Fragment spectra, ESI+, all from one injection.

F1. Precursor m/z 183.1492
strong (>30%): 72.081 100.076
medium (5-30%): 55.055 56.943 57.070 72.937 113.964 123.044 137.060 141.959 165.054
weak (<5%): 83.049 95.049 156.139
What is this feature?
The ion is C10H19N2O+. Estimated probability 1.00. Retention time: 222 s.
Peak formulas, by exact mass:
m/z 55.055 C4H7+
m/z 57.070 C4H9+
m/z 72.081 C4H10N+
m/z 83.049 C5H7O+
m/z 95.049 C6H7O+
m/z 100.076 C5H10NO+
m/z 156.139 C9H18NO+

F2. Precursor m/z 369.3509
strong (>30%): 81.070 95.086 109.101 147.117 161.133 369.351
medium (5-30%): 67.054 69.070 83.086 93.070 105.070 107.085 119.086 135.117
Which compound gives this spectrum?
The ion is C27H45+. Likely class: Steroids and steroid derivatives. Estimated probability 1.00. Retention time: 223 s.
Peak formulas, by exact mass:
m/z 67.054 C5H7+
m/z 69.070 C5H9+
m/z 81.070 C6H9+
m/z 83.086 C6H11+
m/z 93.070 C7H9+
m/z 95.086 C7H11+
m/z 105.070 C8H9+
m/z 107.085 C8H11+
m/z 109.101 C8H13+
m/z 119.086 C9H11+
m/z 135.117 C10H15+
m/z 147.117 C11H15+
m/z 161.133 C12H17+
m/z 369.351 precursor

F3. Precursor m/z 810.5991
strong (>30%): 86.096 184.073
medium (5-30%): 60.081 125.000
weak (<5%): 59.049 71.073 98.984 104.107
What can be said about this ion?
Lipid: PC 38:4 (C46H84NO8P, [M+H]+). Retention time: 223 s.
Peak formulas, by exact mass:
m/z 60.081 C3H10N+
m/z 86.096 C5H12N+
m/z 98.984 H4O4P+
m/z 125.000 C2H6O4P+
m/z 184.073 C5H15NO4P+

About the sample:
Organism: Mus musculus
Instrument: Q Exactive
Study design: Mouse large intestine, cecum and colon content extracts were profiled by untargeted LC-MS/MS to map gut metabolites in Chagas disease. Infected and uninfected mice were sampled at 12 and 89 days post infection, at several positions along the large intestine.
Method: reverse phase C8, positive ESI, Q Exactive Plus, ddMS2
Material: colon contents
Time: 12 days post infection
Treatment: uninfected control
Data set: Mice GIMap Large-Intestine Positive
MassIVE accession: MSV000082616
